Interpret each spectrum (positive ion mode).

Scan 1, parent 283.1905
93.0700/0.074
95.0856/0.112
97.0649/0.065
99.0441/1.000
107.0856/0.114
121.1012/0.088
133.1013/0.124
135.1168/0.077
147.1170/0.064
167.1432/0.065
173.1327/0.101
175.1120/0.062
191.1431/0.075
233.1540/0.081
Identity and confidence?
Likely formula C16H26O4 ([M+H]+, ion C16H27O4+). Retention 502 s.
Peaks:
  93.0700 C7H9+
  95.0856 C7H11+
  97.0649 C6H9O+
  99.0441 C5H7O2+
  107.0856 C8H11+
  135.1168 C10H15+
  147.1170 C11H15+
  167.1432 C11H19O+
  173.1327 C13H17+
  191.1431 C13H19O+
  233.1540 C15H21O2+

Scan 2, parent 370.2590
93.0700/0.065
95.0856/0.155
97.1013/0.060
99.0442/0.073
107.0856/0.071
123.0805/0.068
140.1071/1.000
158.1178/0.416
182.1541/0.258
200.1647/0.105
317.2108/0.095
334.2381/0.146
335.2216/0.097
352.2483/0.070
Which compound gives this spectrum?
Ion formula C20H36NO5+; adduct and structure open. Retention 512 s.
Peaks:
  93.0700 C7H9+
  95.0856 C7H11+
  97.1013 C7H13+
  99.0442 C5H7O2+
  107.0856 C8H11+
  140.1071 C8H14NO+
  158.1178 C8H16NO2+
  182.1541 C11H20NO+
  200.1647 C11H22NO2+
  317.2108 C20H29O3+
  334.2381 C20H32NO3+
  335.2216 C20H31O4+
  352.2483 C20H34NO4+

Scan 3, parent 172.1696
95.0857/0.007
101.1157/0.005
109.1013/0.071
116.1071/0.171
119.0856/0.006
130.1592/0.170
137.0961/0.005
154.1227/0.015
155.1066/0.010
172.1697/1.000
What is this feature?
Likely formula C10H21NO ([M+H]+, ion C10H22NO+). Retention 519 s.
Possible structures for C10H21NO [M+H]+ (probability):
  N,N-Dibutylacetamide, CCCCN(CCCC)C(C)=O (0.14)
  not listed (0.86)
Peaks:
  109.1013 C8H13+
  116.1071 C6H14NO+
  130.1592 C8H20N+
  172.1697 C10H22NO+ (precursor)

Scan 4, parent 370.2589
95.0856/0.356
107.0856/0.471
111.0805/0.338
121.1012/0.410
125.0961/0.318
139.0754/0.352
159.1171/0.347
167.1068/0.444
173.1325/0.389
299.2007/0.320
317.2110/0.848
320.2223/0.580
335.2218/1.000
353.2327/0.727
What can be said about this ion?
Ion formula C20H36NO5+; adduct and structure open. Retention 539 s.
Peaks:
  95.0856 C7H11+
  107.0856 C8H11+
  111.0805 C7H11O+
  125.0961 C8H13O+
  139.0754 C8H11O2+
  159.1171 C12H15+
  167.1068 C10H15O2+
  173.1325 C13H17+
  299.2007 C20H27O2+
  317.2110 C20H29O3+
  320.2223 C19H30NO3+
  335.2218 C20H31O4+
  353.2327 C20H33O5+

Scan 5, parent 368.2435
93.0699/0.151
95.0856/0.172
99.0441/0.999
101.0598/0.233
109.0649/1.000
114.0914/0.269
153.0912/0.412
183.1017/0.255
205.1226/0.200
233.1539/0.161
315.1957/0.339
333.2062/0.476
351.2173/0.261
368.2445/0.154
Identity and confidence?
Ion formula C20H34NO5+; adduct and structure open. Retention 522 s.
Peaks:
  93.0699 C7H9+
  95.0856 C7H11+
  99.0441 C5H7O2+
  101.0598 C5H9O2+
  109.0649 C7H9O+
  153.0912 C9H13O2+
  183.1017 C10H15O3+
  205.1226 C13H17O2+
  233.1539 C15H21O2+
  315.1957 C20H27O3+
  333.2062 C20H29O4+
  351.2173 C20H31O5+
  368.2445 C20H34NO5+ (precursor)

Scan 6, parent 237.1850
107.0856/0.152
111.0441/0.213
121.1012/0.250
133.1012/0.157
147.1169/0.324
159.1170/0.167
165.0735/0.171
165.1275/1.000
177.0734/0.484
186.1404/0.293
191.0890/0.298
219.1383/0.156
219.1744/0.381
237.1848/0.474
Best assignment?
Ion formula C15H25O2+; adduct and structure open. Retention 525 s.
Peaks:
  107.0856 C8H11+
  111.0441 C6H7O2+
  147.1169 C11H15+
  159.1170 C12H15+
  165.1275 C11H17O+
  186.1404 C14H18+•
  219.1744 C15H23O+
  237.1848 C15H25O2+ (precursor)

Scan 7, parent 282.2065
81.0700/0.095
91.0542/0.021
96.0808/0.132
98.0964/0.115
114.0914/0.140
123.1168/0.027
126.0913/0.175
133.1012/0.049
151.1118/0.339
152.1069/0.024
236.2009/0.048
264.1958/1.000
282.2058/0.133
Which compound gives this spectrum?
Ion formula C16H28NO3+; adduct and structure open. Retention 523 s.
Peaks:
  81.0700 C6H9+
  96.0808 C6H10N+
  98.0964 C6H12N+
  114.0914 C6H12NO+
  126.0913 C7H12NO+
  151.1118 C10H15O+
  236.2009 C15H26NO+
  264.1958 C16H26NO2+
  282.2058 C16H28NO3+ (precursor)

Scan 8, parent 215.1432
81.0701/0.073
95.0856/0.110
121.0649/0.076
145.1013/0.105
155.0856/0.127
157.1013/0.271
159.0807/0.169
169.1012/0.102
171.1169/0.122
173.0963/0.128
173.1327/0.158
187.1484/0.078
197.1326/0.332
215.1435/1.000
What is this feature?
Ion formula C15H19O+; adduct and structure open. Likely class: Prenol lipids. Retention 528 s.
Peaks:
  81.0701 C6H9+
  95.0856 C7H11+
  121.0649 C8H9O+
  145.1013 C11H13+
  155.0856 C12H11+
  157.1013 C12H13+
  159.0807 C11H11O+
  169.1012 C13H13+
  171.1169 C13H15+
  173.0963 C12H13O+
  173.1327 C13H17+
  187.1484 C14H19+
  197.1326 C15H17+
  215.1435 C15H19O+ (precursor)

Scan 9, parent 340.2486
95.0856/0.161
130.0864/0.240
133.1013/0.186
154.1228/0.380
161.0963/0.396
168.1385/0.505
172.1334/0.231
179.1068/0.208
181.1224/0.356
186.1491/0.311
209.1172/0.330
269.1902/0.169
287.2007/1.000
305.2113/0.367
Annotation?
Ion formula C19H34NO4+; adduct and structure open. Retention 512 s.
Peaks:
  95.0856 C7H11+
  154.1228 C9H16NO+
  161.0963 C11H13O+
  168.1385 C10H18NO+
  172.1334 C9H18NO2+
  179.1068 C11H15O2+
  181.1224 C11H17O2+
  186.1491 C10H20NO2+
  209.1172 C12H17O3+
  269.1902 C19H25O+
  287.2007 C19H27O2+
  305.2113 C19H29O3+

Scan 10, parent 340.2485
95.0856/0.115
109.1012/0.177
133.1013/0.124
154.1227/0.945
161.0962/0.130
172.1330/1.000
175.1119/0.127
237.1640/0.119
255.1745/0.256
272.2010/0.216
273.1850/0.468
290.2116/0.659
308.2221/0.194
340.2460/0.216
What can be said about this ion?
Likely formula C19H33NO4 ([M+H]+, ion C19H34NO4+). Retention 534 s.
Peaks:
  95.0856 C7H11+
  109.1012 C8H13+
  154.1227 C9H16NO+
  161.0962 C11H13O+
  172.1330 C9H18NO2+
  175.1119 C12H15O+
  237.1640 C18H21+
  255.1745 C18H23O+
  272.2010 C18H26NO+
  273.1850 C18H25O2+
  290.2116 C18H28NO2+
  308.2221 C18H30NO3+
  340.2460 C19H34NO4+ (precursor)

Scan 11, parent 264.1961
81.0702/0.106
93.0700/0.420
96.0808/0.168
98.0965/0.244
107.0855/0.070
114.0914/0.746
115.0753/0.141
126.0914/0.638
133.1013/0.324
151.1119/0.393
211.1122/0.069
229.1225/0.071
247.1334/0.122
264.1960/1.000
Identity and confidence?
Ion formula C16H26NO2+; adduct and structure open. Retention 523 s.
Peaks:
  81.0702 C6H9+
  93.0700 C7H9+
  96.0808 C6H10N+
  98.0965 C6H12N+
  107.0855 C8H11+
  114.0914 C6H12NO+
  115.0753 C6H11O2+
  126.0914 C7H12NO+
  151.1119 C10H15O+
  264.1960 C16H26NO2+ (precursor)

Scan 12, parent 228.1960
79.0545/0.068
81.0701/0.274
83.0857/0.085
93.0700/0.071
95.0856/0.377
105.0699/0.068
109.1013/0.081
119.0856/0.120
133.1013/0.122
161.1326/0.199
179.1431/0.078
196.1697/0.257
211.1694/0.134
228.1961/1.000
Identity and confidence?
Ion formula C13H26NO2+; adduct and structure open. Retention 519 s.
Peaks:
  79.0545 C6H7+
  81.0701 C6H9+
  83.0857 C6H11+
  93.0700 C7H9+
  95.0856 C7H11+
  105.0699 C8H9+
  109.1013 C8H13+
  119.0856 C9H11+
  161.1326 C12H17+
  179.1431 C12H19O+
  196.1697 C12H22NO+
  211.1694 C13H23O2+
  228.1961 C13H26NO2+ (precursor)

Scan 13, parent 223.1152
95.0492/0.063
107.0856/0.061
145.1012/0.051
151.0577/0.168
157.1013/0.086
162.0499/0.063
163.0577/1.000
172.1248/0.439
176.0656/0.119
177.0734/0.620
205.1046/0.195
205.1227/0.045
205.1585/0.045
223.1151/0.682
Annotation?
Ion formula C13H19OS+; adduct and structure open. Retention 502 s.
Peaks:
  95.0492 C6H7O+
  107.0856 C8H11+
  145.1012 C11H13+
  151.0577 C9H11S+
  157.1013 C12H13+
  163.0577 C10H11S+
  172.1248 C13H16+•
  176.0656 C11H12S+•
  177.0734 C11H13S+
  205.1046 C13H17S+
  223.1151 C13H19OS+ (precursor)

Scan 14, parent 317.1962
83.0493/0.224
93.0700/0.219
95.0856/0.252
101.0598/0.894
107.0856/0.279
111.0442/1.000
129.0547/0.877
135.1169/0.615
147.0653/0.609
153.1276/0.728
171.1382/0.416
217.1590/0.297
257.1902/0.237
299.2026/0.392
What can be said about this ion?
Likely formula C16H28O6 ([M+H]+, ion C16H29O6+). Retention 519 s.
Peaks:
  83.0493 C5H7O+
  93.0700 C7H9+
  95.0856 C7H11+
  101.0598 C5H9O2+
  107.0856 C8H11+
  111.0442 C6H7O2+
  129.0547 C6H9O3+
  135.1169 C10H15+
  147.0653 C6H11O4+
  153.1276 C10H17O+
  171.1382 C10H19O2+
  217.1590 C15H21O+

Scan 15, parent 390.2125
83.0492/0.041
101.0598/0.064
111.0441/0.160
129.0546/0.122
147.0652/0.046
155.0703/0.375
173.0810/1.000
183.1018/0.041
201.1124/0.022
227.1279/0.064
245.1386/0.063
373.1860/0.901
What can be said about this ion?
Likely formula C18H28O8 ([M+NH4]+, ion C18H32NO8+). Retention 531 s.
Possible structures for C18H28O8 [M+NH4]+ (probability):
  O=C1CCCCC(=O)OCCOC(=O)CCCCC(=O)OCCCCO1 (in silico) (0.11)
  not listed (0.89)
Peaks:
  83.0492 C5H7O+
  101.0598 C5H9O2+
  111.0441 C6H7O2+
  129.0546 C6H9O3+
  147.0652 C6H11O4+
  155.0703 C8H11O3+
  173.0810 C8H13O4+
  183.1018 C10H15O3+
  227.1279 C12H19O4+
  245.1386 C12H21O5+
  373.1860 C18H29O8+

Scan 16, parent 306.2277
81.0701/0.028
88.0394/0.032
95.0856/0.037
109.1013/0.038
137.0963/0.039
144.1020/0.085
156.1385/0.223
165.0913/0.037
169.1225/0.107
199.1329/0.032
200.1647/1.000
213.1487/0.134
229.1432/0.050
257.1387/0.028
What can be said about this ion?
Likely formula C15H31NO5 ([M+H]+, ion C15H32NO5+). Retention 530 s.
Possible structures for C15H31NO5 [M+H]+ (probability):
  CCCCN(CCCC)C(=O)OCCOCCOCCO (in silico) (0.13)
  not listed (0.87)
Peaks:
  144.1020 C7H14NO2+
  156.1385 C9H18NO+
  200.1647 C11H22NO2+
  213.1487 C12H21O3+
  229.1432 C12H21O4+

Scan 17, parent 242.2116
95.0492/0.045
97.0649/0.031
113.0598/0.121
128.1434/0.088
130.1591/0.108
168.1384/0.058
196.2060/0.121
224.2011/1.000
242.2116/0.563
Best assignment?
Likely formula C14H27NO2 ([M+H]+, ion C14H28NO2+). Retention 508 s.
Peaks:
  95.0492 C6H7O+
  113.0598 C6H9O2+
  128.1434 C8H18N+
  130.1591 C8H20N+
  168.1384 C10H18NO+
  196.2060 C13H26N+
  224.2011 C14H26NO+
  242.2116 C14H28NO2+ (precursor)

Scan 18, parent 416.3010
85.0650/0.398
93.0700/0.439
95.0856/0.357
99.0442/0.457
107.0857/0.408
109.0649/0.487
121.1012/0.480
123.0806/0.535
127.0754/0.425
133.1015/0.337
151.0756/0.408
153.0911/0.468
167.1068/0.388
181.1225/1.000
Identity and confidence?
Likely formula C22H38O6 ([M+NH4]+, ion C22H42NO6+). Retention 509 s.
Peaks:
  85.0650 C5H9O+
  93.0700 C7H9+
  95.0856 C7H11+
  99.0442 C5H7O2+
  107.0857 C8H11+
  109.0649 C7H9O+
  127.0754 C7H11O2+
  151.0756 C9H11O2+
  153.0911 C9H13O2+
  167.1068 C10H15O2+
  181.1225 C11H17O2+

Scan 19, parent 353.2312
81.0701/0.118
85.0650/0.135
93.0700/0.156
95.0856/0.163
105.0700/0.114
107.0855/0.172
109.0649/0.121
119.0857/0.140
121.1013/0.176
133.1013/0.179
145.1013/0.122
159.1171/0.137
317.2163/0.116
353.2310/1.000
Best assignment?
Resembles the [M+H-H2O]+ spectrum of FA 18:2;O3 (m/z 311.2217); the precursor differs by +C2H2O. (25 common, 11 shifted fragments) That gives C20H33O5+. The link is tentative. Retention 506 s.
Peaks:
  81.0701 C6H9+
  93.0700 C7H9+
  95.0856 C7H11+
  105.0700 C8H9+
  107.0855 C8H11+
  109.0649 C7H9O+
  119.0857 C9H11+
  145.1013 C11H13+
  159.1171 C12H15+
  353.2310 C20H33O5+ (precursor)

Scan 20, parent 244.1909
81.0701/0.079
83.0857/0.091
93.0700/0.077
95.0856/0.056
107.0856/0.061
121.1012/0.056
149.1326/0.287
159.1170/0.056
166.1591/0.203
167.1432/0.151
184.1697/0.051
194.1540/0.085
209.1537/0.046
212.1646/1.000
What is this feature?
Likely formula C13H25NO3 ([M+H]+, ion C13H26NO3+). Likely class: Fatty Acyls. Retention 503 s.
Peaks:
  81.0701 C6H9+
  83.0857 C6H11+
  93.0700 C7H9+
  95.0856 C7H11+
  107.0856 C8H11+
  149.1326 C11H17+
  159.1170 C12H15+
  166.1591 C11H20N+
  167.1432 C11H19O+
  184.1697 C11H22NO+
  194.1540 C12H20NO+
  209.1537 C13H21O2+
  212.1646 C12H22NO2+

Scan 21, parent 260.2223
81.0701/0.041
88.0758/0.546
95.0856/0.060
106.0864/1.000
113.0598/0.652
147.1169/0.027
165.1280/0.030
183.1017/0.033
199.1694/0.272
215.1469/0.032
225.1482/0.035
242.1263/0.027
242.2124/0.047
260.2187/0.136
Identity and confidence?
Ion formula C14H30NO3+; adduct and structure open. Retention 508 s.
Peaks:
  81.0701 C6H9+
  88.0758 C4H10NO+
  95.0856 C7H11+
  106.0864 C4H12NO2+
  113.0598 C6H9O2+
  199.1694 C12H23O2+
  242.2124 C14H28NO2+

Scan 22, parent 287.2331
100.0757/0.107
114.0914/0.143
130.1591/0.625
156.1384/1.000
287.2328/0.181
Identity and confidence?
Likely formula C15H30N2O3 ([M+H]+, ion C15H31N2O3+). Retention 524 s.
Peaks:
  100.0757 C5H10NO+
  114.0914 C6H12NO+
  130.1591 C8H20N+
  156.1384 C9H18NO+
  287.2328 C15H31N2O3+ (precursor)

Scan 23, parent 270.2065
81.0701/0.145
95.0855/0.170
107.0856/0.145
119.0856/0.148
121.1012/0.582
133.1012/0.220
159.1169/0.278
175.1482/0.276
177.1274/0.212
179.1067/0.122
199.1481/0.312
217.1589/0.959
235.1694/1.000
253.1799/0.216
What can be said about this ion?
Likely formula C15H24O3 ([M+NH4]+, ion C15H28NO3+). Retention 536 s.
Peaks:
  81.0701 C6H9+
  95.0855 C7H11+
  107.0856 C8H11+
  119.0856 C9H11+
  159.1169 C12H15+
  175.1482 C13H19+
  177.1274 C12H17O+
  199.1481 C15H19+
  217.1589 C15H21O+
  235.1694 C15H23O2+
  253.1799 C15H25O3+

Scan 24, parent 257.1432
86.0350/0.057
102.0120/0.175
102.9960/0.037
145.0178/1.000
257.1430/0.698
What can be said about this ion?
Likely formula C11H20N4OS ([M+H]+, ion C11H21N4OS+). Retention 503 s.

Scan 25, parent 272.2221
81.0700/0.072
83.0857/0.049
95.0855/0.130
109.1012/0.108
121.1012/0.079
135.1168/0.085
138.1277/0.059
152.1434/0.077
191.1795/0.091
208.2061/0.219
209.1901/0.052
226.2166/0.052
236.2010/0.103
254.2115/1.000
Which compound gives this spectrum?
Likely formula C15H29NO3 ([M+H]+, ion C15H30NO3+). Retention 534 s.
Possible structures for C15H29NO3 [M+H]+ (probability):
  15-amino-15-oxopentadecanoic acid, NC(=O)CCCCCCCCCCCCCC(=O)O (in silico) (0.16)
  not listed (0.84)
Peaks:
  81.0700 C6H9+
  83.0857 C6H11+
  95.0855 C7H11+
  109.1012 C8H13+
  135.1168 C10H15+
  138.1277 C9H16N+
  152.1434 C10H18N+
  191.1795 C14H23+
  208.2061 C14H26N+
  209.1901 C14H25O+
  226.2166 C14H28NO+
  236.2010 C15H26NO+
  254.2115 C15H28NO2+

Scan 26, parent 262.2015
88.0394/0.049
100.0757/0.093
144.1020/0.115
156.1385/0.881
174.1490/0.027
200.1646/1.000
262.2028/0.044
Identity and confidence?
Ion formula C13H28NO4+; adduct and structure open. Retention 526 s.
Peaks:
  88.0394 C3H6NO2+
  100.0757 C5H10NO+
  144.1020 C7H14NO2+
  156.1385 C9H18NO+
  200.1646 C11H22NO2+
  262.2028 C13H28NO4+ (precursor)

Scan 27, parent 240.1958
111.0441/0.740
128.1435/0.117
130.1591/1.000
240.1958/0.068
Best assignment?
Likely formula C14H25NO2 ([M+H]+, ion C14H26NO2+). Retention 533 s.
Possible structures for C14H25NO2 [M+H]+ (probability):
  [5-[(octylamino)methyl]furan-2-yl]methanol, CCCCCCCCNCc1ccc(CO)o1 (0.45)
  [5-[(dibutylamino)methyl]furan-2-yl]methanol, CCCCN(CCCC)Cc1ccc(CO)o1 (0.24)
  [5-[[bis(2-methylpropyl)amino]methyl]furan-2-yl]methanol, CC(C)CN(Cc1ccc(CO)o1)CC(C)C (0.04)
  not listed (0.27)
Peaks:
  111.0441 C6H7O2+
  128.1435 C8H18N+
  130.1591 C8H20N+
  240.1958 C14H26NO2+ (precursor)

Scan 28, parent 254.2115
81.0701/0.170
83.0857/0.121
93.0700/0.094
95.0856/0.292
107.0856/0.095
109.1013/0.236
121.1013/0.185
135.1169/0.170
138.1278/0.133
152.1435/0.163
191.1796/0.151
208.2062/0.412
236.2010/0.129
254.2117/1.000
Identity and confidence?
Ion formula C15H28NO2+; adduct and structure open. Retention 534 s.
Peaks:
  81.0701 C6H9+
  83.0857 C6H11+
  93.0700 C7H9+
  95.0856 C7H11+
  107.0856 C8H11+
  109.1013 C8H13+
  135.1169 C10H15+
  138.1278 C9H16N+
  152.1435 C10H18N+
  191.1796 C14H23+
  208.2062 C14H26N+
  236.2010 C15H26NO+
  254.2117 C15H28NO2+ (precursor)

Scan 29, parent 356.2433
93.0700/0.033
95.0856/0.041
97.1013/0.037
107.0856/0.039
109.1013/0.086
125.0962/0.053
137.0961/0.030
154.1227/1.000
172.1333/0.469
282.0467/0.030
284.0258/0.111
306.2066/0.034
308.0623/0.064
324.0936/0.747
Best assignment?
Likely formula C19H33NO5 ([M+H]+, ion C19H34NO5+). Retention 522 s.
Peaks:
  95.0856 C7H11+
  109.1013 C8H13+
  125.0962 C8H13O+
  154.1227 C9H16NO+
  172.1333 C9H18NO2+

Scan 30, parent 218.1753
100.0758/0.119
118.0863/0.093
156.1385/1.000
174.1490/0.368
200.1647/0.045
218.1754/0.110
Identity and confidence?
Ion formula C11H24NO3+; adduct and structure open. Retention 519 s.
Peaks:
  100.0758 C5H10NO+
  118.0863 C5H12NO2+
  156.1385 C9H18NO+
  174.1490 C9H20NO2+
  200.1647 C11H22NO2+
  218.1754 C11H24NO3+ (precursor)

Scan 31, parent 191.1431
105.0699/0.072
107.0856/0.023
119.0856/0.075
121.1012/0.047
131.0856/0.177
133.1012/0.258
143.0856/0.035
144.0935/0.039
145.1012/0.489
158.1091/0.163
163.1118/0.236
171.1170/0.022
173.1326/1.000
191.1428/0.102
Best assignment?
Ion formula C13H19O+; adduct and structure open. Retention 525 s.
Peaks:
  105.0699 C8H9+
  119.0856 C9H11+
  131.0856 C10H11+
  145.1012 C11H13+
  158.1091 C12H14+•
  163.1118 C11H15O+
  173.1326 C13H17+
  191.1428 C13H19O+ (precursor)

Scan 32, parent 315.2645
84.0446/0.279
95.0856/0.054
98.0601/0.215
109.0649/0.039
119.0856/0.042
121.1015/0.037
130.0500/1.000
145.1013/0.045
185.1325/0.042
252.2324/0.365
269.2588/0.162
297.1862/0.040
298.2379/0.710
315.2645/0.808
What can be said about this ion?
Likely formula C17H34N2O3 ([M+H]+, ion C17H35N2O3+). Retention 515 s.
Possible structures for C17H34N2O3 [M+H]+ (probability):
  5-amino-2-(dodecylamino)-5-oxopentanoic acid, CCCCCCCCCCCCNC(CCC(N)=O)C(=O)O (0.11)
  not listed (0.89)
Peaks:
  84.0446 C4H6NO+
  95.0856 C7H11+
  98.0601 C5H8NO+
  119.0856 C9H11+
  130.0500 C5H8NO3+
  145.1013 C11H13+
  252.2324 C16H30NO+
  269.2588 C16H33N2O+
  298.2379 C17H32NO3+
  315.2645 C17H35N2O3+ (precursor)

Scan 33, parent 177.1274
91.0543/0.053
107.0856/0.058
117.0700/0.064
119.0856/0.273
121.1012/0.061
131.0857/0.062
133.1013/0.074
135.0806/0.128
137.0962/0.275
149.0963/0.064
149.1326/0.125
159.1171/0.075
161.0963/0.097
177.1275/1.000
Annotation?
Ion formula C12H17O+; adduct and structure open. Retention 528 s.
Peaks:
  91.0543 C7H7+
  107.0856 C8H11+
  117.0700 C9H9+
  119.0856 C9H11+
  131.0857 C10H11+
  135.0806 C9H11O+
  137.0962 C9H13O+
  149.0963 C10H13O+
  149.1326 C11H17+
  159.1171 C12H15+
  161.0963 C11H13O+
  177.1275 C12H17O+ (precursor)

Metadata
Source given for the study: environmental samples
Instrument: Q Exactive
Study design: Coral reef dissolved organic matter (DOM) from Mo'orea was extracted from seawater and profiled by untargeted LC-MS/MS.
Material: seawater DOM (PPL extract)
Method: Q Exactive LC-MS/MS, PPL extract
Setting: coral reef, Mo'orea
Data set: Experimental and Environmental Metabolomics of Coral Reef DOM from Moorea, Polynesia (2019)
